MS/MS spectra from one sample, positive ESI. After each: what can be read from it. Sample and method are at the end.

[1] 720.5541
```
57.0710 (rel. 44) C4H9+
59.0503 (rel. 19) C3H7O+
71.0865 (rel. 63) C5H11+
73.0294 (rel. 18) C3H5O2+
81.0709 (rel. 30) C6H9+
83.0864 (rel. 29) C6H11+
85.1021 (rel. 41) C6H13+
89.0606 (rel. 19)
95.0863 (rel. 46) C7H11+
97.1020 (rel. 21) C7H13+
109.1018 (rel. 31) C8H13+
239.2365 (rel. 19) C16H31O+
579.5342 (rel. 100) C37H71O4+
580.5378 (rel. 43)
```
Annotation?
Composition C39H79NO8P+; not identified further. Class: Glycerophospholipids. Elutes at 15.6 min.

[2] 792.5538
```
57.0710 (rel. 50)
67.0553 (rel. 60) C5H7+
71.0866 (rel. 71) C5H11+
79.0552 (rel. 45) C6H7+
81.0708 (rel. 65) C6H9+
85.1020 (rel. 47) C6H13+
91.0551 (rel. 46) C7H7+
93.0707 (rel. 48) C7H9+
95.0864 (rel. 78) C7H11+
105.0704 (rel. 37) C8H9+
109.1017 (rel. 40) C8H13+
184.0737 (rel. 100) C5H15NO4P+
651.5344 (rel. 91)
652.5364 (rel. 46)
```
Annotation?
Composition C45H79NO8P+; not identified further. Class: Glycerophospholipids. Elutes at 15.6 min.

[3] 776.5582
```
67.0553 (rel. 61) C5H7+
79.0552 (rel. 43) C6H7+
81.0708 (rel. 58) C6H9+
91.0551 (rel. 33) C7H7+
93.0708 (rel. 55) C7H9+
95.0864 (rel. 52) C7H11+
105.0707 (rel. 35) C8H9+
107.0863 (rel. 32) C8H11+
121.1018 (rel. 35) C9H13+
135.0809 (rel. 37) C9H11O+
184.0737 (rel. 73) C5H15NO4P+
294.3151 (rel. 37) C20H40N+
385.2737 (rel. 100)
392.2915 (rel. 32) C20H43NO4P+
```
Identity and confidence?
Composition C45H79NO7P+; not identified further. Class: Glycerophospholipids. Elutes at 15.7 min.

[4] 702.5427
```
57.0711 (rel. 29)
59.0503 (rel. 21) C3H7O+
69.0710 (rel. 24) C5H9+
71.0866 (rel. 31) C5H11+
81.0708 (rel. 24) C6H9+
83.0865 (rel. 32) C6H11+
85.1021 (rel. 26) C6H13+
89.0607 (rel. 23)
95.0863 (rel. 26) C7H11+
97.1020 (rel. 26) C7H13+
313.2738 (rel. 55) C19H37O3+
339.2896 (rel. 100) C21H39O3+
340.2926 (rel. 23)
535.3406 (rel. 26)
```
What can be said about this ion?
Composition C39H77NO7P+; not identified further. Class: Glycerophospholipids. Elutes at 15.7 min.

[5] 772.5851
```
57.0710 (rel. 55) C4H9+
67.0553 (rel. 31) C5H7+
69.0709 (rel. 41) C5H9+
71.0866 (rel. 80) C5H11+
81.0708 (rel. 55) C6H9+
83.0864 (rel. 37) C6H11+
85.1020 (rel. 59) C6H13+
89.0605 (rel. 67)
95.0864 (rel. 61) C7H11+
97.1019 (rel. 42) C7H13+
109.1017 (rel. 42) C8H13+
184.0738 (rel. 41) C5H15NO4P+
631.5661 (rel. 100) C41H75O4+
632.5703 (rel. 53)
```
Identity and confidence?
Composition C43H83NO8P+; not identified further. Class: Glycerophospholipids. Elutes at 15.8 min.

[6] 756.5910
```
57.0710 (rel. 16) C4H9+
67.0552 (rel. 15) C5H7+
69.0709 (rel. 20) C5H9+
71.0866 (rel. 21) C5H11+
81.0708 (rel. 22) C6H9+
83.0864 (rel. 23) C6H11+
85.1020 (rel. 14) C6H13+
95.0863 (rel. 27) C7H11+
97.1020 (rel. 19) C7H13+
109.1017 (rel. 16) C8H13+
121.1016 (rel. 13) C9H13+
367.3206 (rel. 100) C23H43O3+
368.3242 (rel. 25)
390.2764 (rel. 18) C20H41NO4P+
```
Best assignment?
Likely formula C43H82NO7P ([M+H]+, ion C43H83NO7P+). Class: Glycerophospholipids. Elutes at 15.8 min.

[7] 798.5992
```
57.0710 (rel. 44) C4H9+
67.0553 (rel. 42) C5H7+
71.0866 (rel. 53) C5H11+
81.0708 (rel. 60) C6H9+
83.0864 (rel. 30) C6H11+
85.1020 (rel. 43) C6H13+
93.0708 (rel. 32) C7H9+
95.0864 (rel. 61) C7H11+
97.1020 (rel. 26) C7H13+
109.1018 (rel. 41) C8H13+
121.1017 (rel. 24) C9H13+
656.5692 (rel. 24)
657.5819 (rel. 100) C43H77O4+
658.5857 (rel. 42)
```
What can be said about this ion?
Composition C45H85NO8P+; not identified further. Class: Glycerophospholipids. Elutes at 15.8 min.

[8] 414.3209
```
57.0710 (rel. 15) C4H9+
71.0866 (rel. 50) C5H11+
73.0294 (rel. 8) C3H5O2+
85.1020 (rel. 29) C6H13+
89.0606 (rel. 100)
121.0653 (rel. 78) C8H9O+
133.0864 (rel. 52)
165.0912 (rel. 66) C10H13O2+
166.0947 (rel. 8)
177.1126 (rel. 10)
209.1175 (rel. 18) C12H17O3+
247.2054 (rel. 9)
271.1541 (rel. 50) C14H23O5+
291.2321 (rel. 11)
```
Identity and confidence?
Composition C23H44NO5+; not identified further. Elutes at 15.8 min.

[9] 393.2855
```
71.0865 (rel. 3)
149.0236 (rel. 14) C8H5O3+
150.0270 (rel. 3)
376.2595 (rel. 100) C21H34N3O3+
377.2626 (rel. 26)
378.2653 (rel. 3)
```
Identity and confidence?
Ion formula probably C21H37N4O3+. Elutes at 15.8 min.
Chance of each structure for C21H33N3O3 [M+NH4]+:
- CC(C)(C)C(=O)Nc1cc(NC(=O)C(C)(C)C)cc(NC(=O)C(C)(C)C)c1: 0.25
- other: 0.75

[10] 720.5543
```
57.0710 (rel. 44)
59.0503 (rel. 17) C3H7O+
71.0866 (rel. 58) C5H11+
81.0709 (rel. 28) C6H9+
83.0865 (rel. 29) C6H11+
85.1020 (rel. 42) C6H13+
87.0449 (rel. 14) C4H7O2+
95.0864 (rel. 40) C7H11+
97.1021 (rel. 20) C7H13+
109.1018 (rel. 28) C8H13+
123.1174 (rel. 14) C9H15+
239.2373 (rel. 15) C16H31O+
579.5347 (rel. 100) C37H71O4+
580.5382 (rel. 38)
```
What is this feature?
Composition C39H79NO8P+; not identified further. Class: Glycerophospholipids. Elutes at 15.8 min.

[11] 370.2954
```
57.0710 (rel. 20) C4H9+
71.0866 (rel. 72) C5H11+
73.0294 (rel. 13) C3H5O2+
85.1021 (rel. 41) C6H13+
89.0606 (rel. 87)
121.0653 (rel. 96) C8H9O+
122.0689 (rel. 9)
133.0865 (rel. 43)
139.0757 (rel. 15) C8H11O2+
165.0912 (rel. 100) C10H13O2+
166.0942 (rel. 11)
227.1278 (rel. 69) C12H19O4+
228.1317 (rel. 9)
354.0715 (rel. 9)
```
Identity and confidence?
Composition C21H40NO4+; not identified further. Class: Phenol ethers. Elutes at 15.8 min.

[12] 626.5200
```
57.0710 (rel. 82) C4H9+
59.0503 (rel. 30)
71.0866 (rel. 100) C5H11+
73.0659 (rel. 29) C4H9O+
81.0707 (rel. 22) C6H9+
85.1020 (rel. 78) C6H13+
87.0450 (rel. 22) C4H7O2+
89.0606 (rel. 96)
90.0922 (rel. 99)
95.0861 (rel. 22) C7H11+
117.0911 (rel. 24) C6H13O2+
133.0862 (rel. 32)
491.3268 (rel. 22)
540.3666 (rel. 52)
```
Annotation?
Composition C33H72NO9+; not identified further. Class: Organooxygen compounds. Elutes at 15.9 min.

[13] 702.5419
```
57.0710 (rel. 33) C4H9+
59.0502 (rel. 22) C3H7O+
69.0709 (rel. 27) C5H9+
71.0865 (rel. 42) C5H11+
81.0708 (rel. 29) C6H9+
83.0864 (rel. 37) C6H11+
85.1020 (rel. 31) C6H13+
89.0606 (rel. 26)
95.0863 (rel. 36) C7H11+
97.1019 (rel. 25) C7H13+
109.1018 (rel. 22) C8H13+
313.2735 (rel. 60) C19H37O3+
339.2894 (rel. 100) C21H39O3+
340.2932 (rel. 19)
```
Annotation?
Composition C39H77NO7P+; not identified further. Class: Glycerophospholipids. Elutes at 15.9 min.

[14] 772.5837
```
57.0710 (rel. 68) C4H9+
67.0552 (rel. 35) C5H7+
69.0709 (rel. 34) C5H9+
71.0866 (rel. 83) C5H11+
81.0708 (rel. 54) C6H9+
83.0864 (rel. 45) C6H11+
85.1020 (rel. 59) C6H13+
89.0606 (rel. 79)
95.0863 (rel. 65) C7H11+
97.1020 (rel. 39) C7H13+
109.1017 (rel. 42) C8H13+
184.0736 (rel. 41) C5H15NO4P+
631.5667 (rel. 100) C41H75O4+
632.5685 (rel. 43)
```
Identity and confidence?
Composition C43H83NO8P+; not identified further. Class: Glycerophospholipids. Elutes at 16.0 min.

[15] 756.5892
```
57.0710 (rel. 15) C4H9+
67.0553 (rel. 14) C5H7+
69.0709 (rel. 18) C5H9+
71.0865 (rel. 18) C5H11+
81.0708 (rel. 25) C6H9+
83.0864 (rel. 21) C6H11+
95.0863 (rel. 26) C7H11+
97.1020 (rel. 17) C7H13+
109.1017 (rel. 15) C8H13+
121.1016 (rel. 12) C9H13+
367.3207 (rel. 100) C23H43O3+
368.3241 (rel. 24)
389.0630 (rel. 32)
390.2765 (rel. 17) C20H41NO4P+
```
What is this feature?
Likely formula C43H82NO7P ([M+H]+, ion C43H83NO7P+). Class: Glycerophospholipids. Elutes at 16.0 min.

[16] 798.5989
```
57.0710 (rel. 40) C4H9+
67.0552 (rel. 39) C5H7+
69.0709 (rel. 27) C5H9+
71.0866 (rel. 57) C5H11+
81.0708 (rel. 55) C6H9+
83.0864 (rel. 35) C6H11+
85.1020 (rel. 44) C6H13+
93.0707 (rel. 34) C7H9+
95.0863 (rel. 70) C7H11+
97.1019 (rel. 27) C7H13+
105.0705 (rel. 25) C8H9+
109.1017 (rel. 40) C8H13+
657.5824 (rel. 100) C43H77O4+
658.5865 (rel. 45)
```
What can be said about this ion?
Composition C45H85NO8P+; not identified further. Class: Glycerophospholipids. Elutes at 16.0 min.

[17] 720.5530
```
57.0710 (rel. 42) C4H9+
59.0503 (rel. 25) C3H7O+
71.0866 (rel. 56) C5H11+
81.0708 (rel. 31) C6H9+
83.0864 (rel. 29) C6H11+
85.1020 (rel. 44) C6H13+
87.0450 (rel. 21) C4H7O2+
95.0863 (rel. 44) C7H11+
97.1019 (rel. 22) C7H13+
109.1018 (rel. 32) C8H13+
239.2370 (rel. 18) C16H31O+
578.5215 (rel. 17)
579.5342 (rel. 100) C37H71O4+
580.5386 (rel. 38)
```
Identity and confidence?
Composition C39H79NO8P+; not identified further. Class: Glycerophospholipids. Elutes at 16.0 min.

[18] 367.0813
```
101.0602 (rel. 1)
324.0615 (rel. 1)
325.0704 (rel. 1) C18H13O6+
337.0703 (rel. 1) C19H13O6+
338.0782 (rel. 1)
339.0865 (rel. 11) C19H15O6+
340.0893 (rel. 2)
353.0656 (rel. 3) C19H13O7+
354.0731 (rel. 8) C19H14O7+•
367.0812 (rel. 100) precursor
```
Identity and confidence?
Formula only (level 4): C20H14O7, [M+H]+. Elutes at 16.0 min.

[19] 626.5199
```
57.0710 (rel. 66) C4H9+
59.0503 (rel. 27)
69.0710 (rel. 16) C5H9+
71.0866 (rel. 86) C5H11+
73.0658 (rel. 24) C4H9O+
81.0708 (rel. 16) C6H9+
85.1020 (rel. 68) C6H13+
87.0449 (rel. 23) C4H7O2+
89.0606 (rel. 76)
90.0922 (rel. 100)
95.0863 (rel. 17) C7H11+
105.0706 (rel. 15) C8H9+
117.0915 (rel. 20) C6H13O2+
133.0867 (rel. 20)
```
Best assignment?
Composition C33H72NO9+; not identified further. Class: Organooxygen compounds. Elutes at 16.1 min.

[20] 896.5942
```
71.0866 (rel. 11) C5H11+
85.1020 (rel. 8) C6H13+
87.0449 (rel. 100) C4H7O2+
88.0483 (rel. 4)
89.0606 (rel. 8) C4H9O2+
121.0652 (rel. 4)
131.0708 (rel. 4) C6H11O3+
133.0865 (rel. 3)
147.0809 (rel. 3)
247.2057 (rel. 11) C17H27O+
248.2085 (rel. 2)
291.2321 (rel. 8) C19H31O2+
```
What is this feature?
Likely formula C45H82O16 ([M+NH4]+, ion C45H86NO16+). Elutes at 16.1 min.
Chance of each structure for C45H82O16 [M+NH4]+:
- CCCCCCCCCc1ccc(OCCOCCOCCOCCOCCOCCOCCOCCOCCOCCOCCOCCOCCOCCOC(C)=O)cc1 (in silico): 0.22
- other: 0.78

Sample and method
Sample origin: Fusarium fujikuroi
MS platform: Q Exactive
Medium: low-nitrogen ICI medium (6 mM NH4NO3)
Material: culture extract
Treatment: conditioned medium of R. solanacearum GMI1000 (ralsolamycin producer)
Study: Fusarium
